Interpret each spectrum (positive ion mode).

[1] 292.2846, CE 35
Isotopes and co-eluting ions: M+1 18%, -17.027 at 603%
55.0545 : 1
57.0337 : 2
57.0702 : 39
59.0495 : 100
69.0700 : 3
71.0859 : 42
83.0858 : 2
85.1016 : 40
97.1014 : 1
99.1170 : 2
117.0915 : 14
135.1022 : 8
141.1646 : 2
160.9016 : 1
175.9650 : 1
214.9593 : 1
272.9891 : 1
Ion C16H38NO3+, likely [M+NH4]+ of C16H34O3; structure open. Retention 654 s.
Peak assignments: 57.0702 = C4H9+ | 59.0495 = C3H7O+ | 71.0859 = C5H11+ | 85.1016 = C6H13+ | 117.0915 = C6H13O2+ (C10H25NO lost) | 135.1022 = C6H15O3+ (C10H23N lost)

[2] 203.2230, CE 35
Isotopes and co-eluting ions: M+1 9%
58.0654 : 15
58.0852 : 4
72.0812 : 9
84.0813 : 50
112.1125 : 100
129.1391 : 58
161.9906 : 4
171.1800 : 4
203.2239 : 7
Level 2: Spermine | C10H26N4 | [M+H]+ | NCCCNCCCCNCCCN. Retention 655 s.
Peak assignments: 58.0654 = C3H8N+ (C7H19N3 lost) | 72.0812 = C4H10N+ (C6H17N3 lost) | 84.0813 = C5H10N+ (C5H17N3 lost) | 129.1391 = C7H17N2+ (*CCCCNCCCN) | 203.2239 = C10H27N4+ (precursor)

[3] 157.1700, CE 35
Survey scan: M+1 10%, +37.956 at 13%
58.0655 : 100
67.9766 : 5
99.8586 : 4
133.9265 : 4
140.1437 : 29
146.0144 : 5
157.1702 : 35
Ion C9H21N2+, likely [M+H]+ of C9H20N2; structure open. Retention 655 s.
Peak assignments: 58.0655 = C3H8N+ (C6H13N lost) | 140.1437 = C9H18N+ (NH3 lost) | 157.1702 = C9H21N2+ (precursor)

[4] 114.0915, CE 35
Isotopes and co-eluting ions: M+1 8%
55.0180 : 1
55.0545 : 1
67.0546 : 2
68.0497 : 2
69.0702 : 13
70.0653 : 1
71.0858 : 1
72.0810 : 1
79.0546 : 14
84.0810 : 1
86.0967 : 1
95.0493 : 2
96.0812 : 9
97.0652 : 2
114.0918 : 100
Ion formula C6H12NO+; adduct and structure open. Retention 657 s.
Peak assignments: 55.0545 = C4H7+ (C2H5NO lost) | 67.0546 = C5H7+ (CH5NO lost) | 68.0497 = C4H6N+ (C2H6O lost) | 69.0702 = C5H9+ (CH3NO lost) | 70.0653 = C4H8N+ (C2H4O lost) | 71.0858 = C5H11+ (HNCO lost) | 72.0810 = C4H10N+ (C2H2O lost) | 79.0546 = C6H7+ (H2O + NH3 lost) | 84.0810 = C5H10N+ (CH2O lost) | 86.0967 = C5H12N+ (CO lost) | 96.0812 = C6H10N+ (H2O lost) | 97.0652 = C6H9O+ (NH3 lost) | 114.0918 = C6H12NO+ (precursor)

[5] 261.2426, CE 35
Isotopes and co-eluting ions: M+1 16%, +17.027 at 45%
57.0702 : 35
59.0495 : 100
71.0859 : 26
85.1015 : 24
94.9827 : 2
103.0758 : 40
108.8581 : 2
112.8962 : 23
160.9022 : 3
Ion C15H33O3+, likely [M+H]+ of C15H32O3; structure open. Likely class: Organooxygen compounds. Retention 657 s.
Peak assignments: 57.0702 = C4H9+ | 59.0495 = C3H7O+ | 71.0859 = C5H11+ (C10H22O3 lost) | 85.1015 = C6H13+ (C9H20O3 lost) | 103.0758 = C5H11O2+ (C10H22O lost)
Ranked candidates for C15H32O3 [M+H]+: 1-[2-(2-methoxyethoxy)ethoxy]decane, CCCCCCCCCCOCCOCCOC: 45% | something else: 55%

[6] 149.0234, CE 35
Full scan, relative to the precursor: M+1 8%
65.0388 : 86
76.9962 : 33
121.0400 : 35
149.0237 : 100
Ion formula C8H5O3+; adduct and structure open. Retention 658 s.
Peak assignments: 65.0388 = C5H5+ (C3O3 lost) | 149.0237 = C8H5O3+ (precursor)

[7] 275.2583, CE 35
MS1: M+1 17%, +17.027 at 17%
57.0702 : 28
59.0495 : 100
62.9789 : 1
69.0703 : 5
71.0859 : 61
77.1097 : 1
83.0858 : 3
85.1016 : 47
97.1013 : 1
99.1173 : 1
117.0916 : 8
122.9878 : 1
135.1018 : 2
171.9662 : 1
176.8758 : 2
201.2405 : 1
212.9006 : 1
Ion C16H35O3+, likely [M+H]+ of C16H34O3; structure open. Retention 659 s.
Peak assignments: 57.0702 = C4H9+ | 59.0495 = C3H7O+ | 69.0703 = C5H9+ | 71.0859 = C5H11+ | 85.1016 = C6H13+ (C10H22O3 lost) | 117.0916 = C6H13O2+ (C10H22O lost)
Ranked candidates for C16H34O3 [M+H]+: 1-(1-decoxypropan-2-yloxy)propan-2-ol, CCCCCCCCCCOCC(C)OCC(C)O: 11% | CC(C)CCCC(C)CCOCC(C)OCC(C)O (in silico): 8% | something else: 81%

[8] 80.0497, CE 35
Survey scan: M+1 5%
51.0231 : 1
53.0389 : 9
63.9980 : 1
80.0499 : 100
Ion formula C5H6N+; adduct and structure open. Possibly formed in the source. Retention 659 s.
Peak assignments: 51.0231 = C4H3+ (CH3N lost) | 53.0389 = C4H5+ (HCN lost) | 80.0499 = C5H6N+ (precursor)

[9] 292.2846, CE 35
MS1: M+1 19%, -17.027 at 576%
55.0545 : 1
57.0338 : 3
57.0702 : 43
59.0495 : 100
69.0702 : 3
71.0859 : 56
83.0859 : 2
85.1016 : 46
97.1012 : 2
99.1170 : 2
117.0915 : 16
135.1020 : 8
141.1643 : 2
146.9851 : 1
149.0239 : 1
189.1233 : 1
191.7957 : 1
Ion C16H38NO3+, likely [M+NH4]+ of C16H34O3; structure open. Retention 660 s.
Peak assignments: 57.0702 = C4H9+ | 59.0495 = C3H7O+ | 71.0859 = C5H11+ | 85.1016 = C6H13+ | 117.0915 = C6H13O2+ (C10H25NO lost) | 135.1020 = C6H15O3+ (C10H23N lost)

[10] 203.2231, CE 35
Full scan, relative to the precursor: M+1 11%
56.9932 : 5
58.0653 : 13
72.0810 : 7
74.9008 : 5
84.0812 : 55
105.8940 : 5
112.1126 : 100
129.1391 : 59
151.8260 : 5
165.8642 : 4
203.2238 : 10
Neutral formula C10H26N4 ([M+H]+); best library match Spermine, SMILES NCCCNCCCCNCCCN. Retention 660 s.
Peak assignments: 58.0653 = C3H8N+ (C7H19N3 lost) | 72.0810 = C4H10N+ (C6H17N3 lost) | 84.0812 = C5H10N+ (C5H17N3 lost) | 129.1391 = C7H17N2+ (*CCCCNCCCN) | 203.2238 = C10H27N4+ (precursor)

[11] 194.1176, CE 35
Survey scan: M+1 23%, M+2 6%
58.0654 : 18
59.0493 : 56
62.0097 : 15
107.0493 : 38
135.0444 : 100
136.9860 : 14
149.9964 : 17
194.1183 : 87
Ion formula C11H16NO2+; adduct and structure open. Retention 662 s.
Peak assignments: 58.0654 = C3H8N+ (C8H8O2 lost) | 59.0493 = C3H7O+ (C8H9NO lost) | 107.0493 = C7H7O+ (C4H9NO lost) | 135.0444 = C8H7O2+ (C3H9N lost) | 194.1183 = C11H16NO2+ (precursor)
Ranked candidates for C11H16NO2 [M]+: (4-carboxyphenyl)methyl-trimethylazanium, C[N+](C)(C)Cc1ccc(C(=O)O)cc1: 33% | something else: 67%

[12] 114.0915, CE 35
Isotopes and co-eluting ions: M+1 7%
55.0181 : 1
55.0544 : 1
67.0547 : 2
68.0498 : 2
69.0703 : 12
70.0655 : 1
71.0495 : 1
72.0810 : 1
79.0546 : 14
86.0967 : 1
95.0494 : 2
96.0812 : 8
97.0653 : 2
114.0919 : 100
Ion formula C6H12NO+; adduct and structure open. Retention 662 s.
Peak assignments: 55.0181 = C3H3O+ (C3H9N lost) | 55.0544 = C4H7+ (C2H5NO lost) | 67.0547 = C5H7+ (CH5NO lost) | 68.0498 = C4H6N+ (C2H6O lost) | 69.0703 = C5H9+ (CH3NO lost) | 70.0655 = C4H8N+ (C2H4O lost) | 71.0495 = C4H7O+ (C2H5N lost) | 72.0810 = C4H10N+ (C2H2O lost) | 79.0546 = C6H7+ (H2O + NH3 lost) | 86.0967 = C5H12N+ (CO lost) | 96.0812 = C6H10N+ (H2O lost) | 97.0653 = C6H9O+ (NH3 lost) | 114.0919 = C6H12NO+ (precursor)

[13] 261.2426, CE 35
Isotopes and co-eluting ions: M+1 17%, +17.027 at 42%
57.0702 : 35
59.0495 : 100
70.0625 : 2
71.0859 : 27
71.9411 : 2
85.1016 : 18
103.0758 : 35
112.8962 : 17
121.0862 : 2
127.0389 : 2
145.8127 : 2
Ion C15H33O3+, likely [M+H]+ of C15H32O3; structure open. Retention 662 s.
Peak assignments: 57.0702 = C4H9+ | 59.0495 = C3H7O+ | 71.0859 = C5H11+ (C10H22O3 lost) | 85.1016 = C6H13+ (C9H20O3 lost) | 103.0758 = C5H11O2+ (C10H22O lost)
Ranked candidates for C15H32O3 [M+H]+: 1-[2-(2-methoxyethoxy)ethoxy]decane, CCCCCCCCCCOCCOCCOC: 45% | something else: 55%

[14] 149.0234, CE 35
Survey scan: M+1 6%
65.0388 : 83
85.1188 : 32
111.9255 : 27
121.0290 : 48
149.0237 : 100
Ion formula C8H5O3+; adduct and structure open. Retention 663 s.
Peak assignments: 65.0388 = C5H5+ (C3O3 lost) | 121.0290 = C7H5O2+ (CO lost) | 149.0237 = C8H5O3+ (precursor)

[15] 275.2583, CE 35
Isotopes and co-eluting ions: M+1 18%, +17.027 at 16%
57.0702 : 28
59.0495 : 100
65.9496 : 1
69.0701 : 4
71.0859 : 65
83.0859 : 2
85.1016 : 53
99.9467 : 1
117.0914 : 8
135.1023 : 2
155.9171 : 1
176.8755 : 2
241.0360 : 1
Ion C16H35O3+, likely [M+H]+ of C16H34O3; structure open. Retention 664 s.
Peak assignments: 57.0702 = C4H9+ | 59.0495 = C3H7O+ | 69.0701 = C5H9+ | 71.0859 = C5H11+ | 85.1016 = C6H13+ (C10H22O3 lost) | 117.0914 = C6H13O2+ (C10H22O lost)
Ranked candidates for C16H34O3 [M+H]+: 1-(1-decoxypropan-2-yloxy)propan-2-ol, CCCCCCCCCCOCC(C)OCC(C)O: 11% | CC(C)CCCC(C)CCOCC(C)OCC(C)O (in silico): 8% | something else: 81%

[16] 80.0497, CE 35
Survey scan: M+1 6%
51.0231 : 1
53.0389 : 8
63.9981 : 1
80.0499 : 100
Ion formula C5H6N+; adduct and structure open. Retention 664 s.
Peak assignments: 51.0231 = C4H3+ (CH3N lost) | 53.0389 = C4H5+ (HCN lost) | 80.0499 = C5H6N+ (precursor)

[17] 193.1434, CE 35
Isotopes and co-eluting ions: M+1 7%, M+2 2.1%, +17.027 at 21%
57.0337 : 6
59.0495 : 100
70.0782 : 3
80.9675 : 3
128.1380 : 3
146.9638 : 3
Ion formula C9H21O4+; adduct and structure open. Retention 665 s.
Peak assignments: 57.0337 = C3H5O+ (C6H16O3 lost) | 59.0495 = C3H7O+ (C6H14O3 lost)
Ranked candidates for C9H20O4 [M+H]+: 2-[2-(2-hydroxypropoxy)propoxy]propan-1-ol, CC(O)COC(C)COC(C)CO: 26% | CC(CO)OCCCOCCCO (in silico): 4% | CCOCCC(OCC)OCCO (in silico): 3% | something else: 67%

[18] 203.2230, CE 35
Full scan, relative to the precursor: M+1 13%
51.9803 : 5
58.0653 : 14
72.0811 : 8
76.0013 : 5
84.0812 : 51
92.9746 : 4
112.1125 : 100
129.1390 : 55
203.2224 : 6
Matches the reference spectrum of Spermine. Formula C10H26N4, ion [M+H]+, structure NCCCNCCCCNCCCN. Retention 665 s.
Peak assignments: 58.0653 = C3H8N+ (C7H19N3 lost) | 72.0811 = C4H10N+ (C6H17N3 lost) | 84.0812 = C5H10N+ (C5H17N3 lost) | 129.1390 = C7H17N2+ (*CCCCNCCCN) | 203.2224 = C10H27N4+ (precursor)

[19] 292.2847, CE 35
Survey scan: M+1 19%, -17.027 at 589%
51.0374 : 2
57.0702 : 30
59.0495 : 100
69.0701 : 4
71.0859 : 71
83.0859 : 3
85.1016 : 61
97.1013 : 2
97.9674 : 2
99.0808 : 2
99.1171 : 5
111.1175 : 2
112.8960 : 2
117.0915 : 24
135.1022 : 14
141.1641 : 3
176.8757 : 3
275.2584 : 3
Ion C16H38NO3+, likely [M+NH4]+ of C16H34O3; structure open. Retention 666 s.
Peak assignments: 57.0702 = C4H9+ | 59.0495 = C3H7O+ | 69.0701 = C5H9+ | 71.0859 = C5H11+ | 85.1016 = C6H13+ | 99.1171 = C7H15+ (C9H23NO3 lost) | 117.0915 = C6H13O2+ (C10H25NO lost) | 135.1022 = C6H15O3+ (C10H23N lost)

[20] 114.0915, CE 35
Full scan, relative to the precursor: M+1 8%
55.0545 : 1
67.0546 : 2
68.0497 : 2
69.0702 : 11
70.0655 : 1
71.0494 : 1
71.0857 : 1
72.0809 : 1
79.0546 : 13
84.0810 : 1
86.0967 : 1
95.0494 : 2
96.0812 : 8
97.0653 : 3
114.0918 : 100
Ion formula C6H12NO+; adduct and structure open. Retention 668 s.
Peak assignments: 55.0545 = C4H7+ (C2H5NO lost) | 67.0546 = C5H7+ (CH5NO lost) | 68.0497 = C4H6N+ (C2H6O lost) | 69.0702 = C5H9+ (CH3NO lost) | 70.0655 = C4H8N+ (C2H4O lost) | 71.0494 = C4H7O+ (C2H5N lost) | 71.0857 = C5H11+ (HNCO lost) | 72.0809 = C4H10N+ (C2H2O lost) | 79.0546 = C6H7+ (H2O + NH3 lost) | 84.0810 = C5H10N+ (CH2O lost) | 86.0967 = C5H12N+ (CO lost) | 96.0812 = C6H10N+ (H2O lost) | 97.0653 = C6H9O+ (NH3 lost) | 114.0918 = C6H12NO+ (precursor)

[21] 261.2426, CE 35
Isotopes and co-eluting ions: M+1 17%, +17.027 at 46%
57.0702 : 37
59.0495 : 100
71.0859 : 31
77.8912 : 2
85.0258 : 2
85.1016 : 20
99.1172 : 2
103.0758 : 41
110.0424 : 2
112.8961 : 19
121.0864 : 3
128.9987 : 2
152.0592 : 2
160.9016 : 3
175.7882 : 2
Ion C15H33O3+, likely [M+H]+ of C15H32O3; structure open. Retention 668 s.
Peak assignments: 57.0702 = C4H9+ | 59.0495 = C3H7O+ | 71.0859 = C5H11+ (C10H22O3 lost) | 85.1016 = C6H13+ (C9H20O3 lost) | 103.0758 = C5H11O2+ (C10H22O lost)
Ranked candidates for C15H32O3 [M+H]+: 1-[2-(2-methoxyethoxy)ethoxy]decane, CCCCCCCCCCOCCOCCOC: 45% | something else: 55%

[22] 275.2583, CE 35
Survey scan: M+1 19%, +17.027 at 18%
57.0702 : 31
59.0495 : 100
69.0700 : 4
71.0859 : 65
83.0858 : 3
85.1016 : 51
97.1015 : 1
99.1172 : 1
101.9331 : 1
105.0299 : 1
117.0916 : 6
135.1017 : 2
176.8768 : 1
Ion C16H35O3+, likely [M+H]+ of C16H34O3; structure open. Retention 669 s.
Peak assignments: 57.0702 = C4H9+ | 59.0495 = C3H7O+ | 69.0700 = C5H9+ | 71.0859 = C5H11+ | 85.1016 = C6H13+ (C10H22O3 lost) | 117.0916 = C6H13O2+ (C10H22O lost)
Ranked candidates for C16H34O3 [M+H]+: 1-(1-decoxypropan-2-yloxy)propan-2-ol, CCCCCCCCCCOCC(C)OCC(C)O: 11% | CC(C)CCCC(C)CCOCC(C)OCC(C)O (in silico): 8% | something else: 81%

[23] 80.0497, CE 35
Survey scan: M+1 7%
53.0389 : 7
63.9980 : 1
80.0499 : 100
Ion formula C5H6N+; adduct and structure open. Retention 670 s.
Peak assignments: 53.0389 = C4H5+ (HCN lost) | 80.0499 = C5H6N+ (precursor)

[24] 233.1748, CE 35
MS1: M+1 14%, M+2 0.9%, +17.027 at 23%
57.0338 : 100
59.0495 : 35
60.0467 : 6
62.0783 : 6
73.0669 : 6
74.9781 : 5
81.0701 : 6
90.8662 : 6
Ion formula C12H25O4+; adduct and structure open. Retention 670 s.
Peak assignments: 57.0338 = C3H5O+ (C9H20O3 lost) | 59.0495 = C3H7O+ (C9H18O3 lost) | 81.0701 = C6H9+ (C6H16O4 lost)
Ranked candidates: C=CCOCC(C)OCC(C)OCC(C)O as [M+H]+: 5% | Tetrapropylene glycol, CC(O)COC(C)COC(C)COC(C)CO as [M+H-H2O]+: 5% | something else: 90%

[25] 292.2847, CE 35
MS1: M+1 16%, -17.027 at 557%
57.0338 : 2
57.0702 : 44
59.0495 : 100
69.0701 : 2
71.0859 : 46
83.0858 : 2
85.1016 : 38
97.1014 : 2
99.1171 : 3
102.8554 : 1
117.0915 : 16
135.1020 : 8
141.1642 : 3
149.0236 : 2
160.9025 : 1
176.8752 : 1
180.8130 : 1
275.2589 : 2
Ion C16H38NO3+, likely [M+NH4]+ of C16H34O3; structure open. Retention 670 s.
Peak assignments: 57.0702 = C4H9+ | 59.0495 = C3H7O+ | 71.0859 = C5H11+ | 85.1016 = C6H13+ | 117.0915 = C6H13O2+ (C10H25NO lost) | 135.1020 = C6H15O3+ (C10H23N lost)

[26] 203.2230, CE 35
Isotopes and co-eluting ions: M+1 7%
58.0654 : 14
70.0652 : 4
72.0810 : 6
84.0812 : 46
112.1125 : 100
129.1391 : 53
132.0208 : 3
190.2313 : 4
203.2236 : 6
[M+H]+ of Spermine (C10H26N4); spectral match. NCCCNCCCCNCCCN. Retention 670 s.
Peak assignments: 58.0654 = C3H8N+ (C7H19N3 lost) | 70.0652 = C4H8N+ (C6H19N3 lost) | 72.0810 = C4H10N+ (C6H17N3 lost) | 84.0812 = C5H10N+ (C5H17N3 lost) | 129.1391 = C7H17N2+ (*CCCCNCCCN) | 203.2236 = C10H27N4+ (precursor)

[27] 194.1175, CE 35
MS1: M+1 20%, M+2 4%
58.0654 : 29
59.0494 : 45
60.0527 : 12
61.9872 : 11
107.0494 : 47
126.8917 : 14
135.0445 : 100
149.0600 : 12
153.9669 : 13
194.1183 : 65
Ion formula C11H16NO2+; adduct and structure open. Retention 672 s.
Peak assignments: 58.0654 = C3H8N+ (C8H8O2 lost) | 59.0494 = C3H7O+ (C8H9NO lost) | 107.0494 = C7H7O+ (C4H9NO lost) | 135.0445 = C8H7O2+ (C3H9N lost) | 149.0600 = C9H9O2+ (C2H7N lost) | 194.1183 = C11H16NO2+ (precursor)
Ranked candidates for C11H16NO2 [M]+: (4-carboxyphenyl)methyl-trimethylazanium, C[N+](C)(C)Cc1ccc(C(=O)O)cc1: 33% | something else: 67%

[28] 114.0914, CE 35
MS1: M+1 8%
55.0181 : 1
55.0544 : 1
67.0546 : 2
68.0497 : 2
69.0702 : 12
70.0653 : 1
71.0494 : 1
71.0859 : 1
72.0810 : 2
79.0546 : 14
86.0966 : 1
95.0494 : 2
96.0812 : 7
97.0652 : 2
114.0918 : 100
Ion formula C6H12NO+; adduct and structure open. Retention 673 s.
Peak assignments: 55.0181 = C3H3O+ (C3H9N lost) | 55.0544 = C4H7+ (C2H5NO lost) | 67.0546 = C5H7+ (CH5NO lost) | 68.0497 = C4H6N+ (C2H6O lost) | 69.0702 = C5H9+ (CH3NO lost) | 70.0653 = C4H8N+ (C2H4O lost) | 71.0859 = C5H11+ (HNCO lost) | 72.0810 = C4H10N+ (C2H2O lost) | 79.0546 = C6H7+ (H2O + NH3 lost) | 86.0966 = C5H12N+ (CO lost) | 96.0812 = C6H10N+ (H2O lost) | 97.0652 = C6H9O+ (NH3 lost) | 114.0918 = C6H12NO+ (precursor)

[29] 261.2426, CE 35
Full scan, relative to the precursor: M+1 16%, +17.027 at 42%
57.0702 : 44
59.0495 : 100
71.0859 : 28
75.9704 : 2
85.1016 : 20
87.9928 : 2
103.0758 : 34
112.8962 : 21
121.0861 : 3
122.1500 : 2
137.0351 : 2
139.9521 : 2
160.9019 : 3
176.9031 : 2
Ion C15H33O3+, likely [M+H]+ of C15H32O3; structure open. Retention 673 s.
Peak assignments: 57.0702 = C4H9+ | 59.0495 = C3H7O+ | 71.0859 = C5H11+ (C10H22O3 lost) | 85.1016 = C6H13+ (C9H20O3 lost) | 103.0758 = C5H11O2+ (C10H22O lost)
Ranked candidates for C15H32O3 [M+H]+: 1-[2-(2-methoxyethoxy)ethoxy]decane, CCCCCCCCCCOCCOCCOC: 45% | something else: 55%

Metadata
Sample origin: Vibrio cholerae
Mass spectrometer: Thermo Fusion Orbitrap
Material: bacterial cells
Strain: N16961 background
Genotype: wild type
Method: hilic pos
This injection: sample source: Bacterial origin
Data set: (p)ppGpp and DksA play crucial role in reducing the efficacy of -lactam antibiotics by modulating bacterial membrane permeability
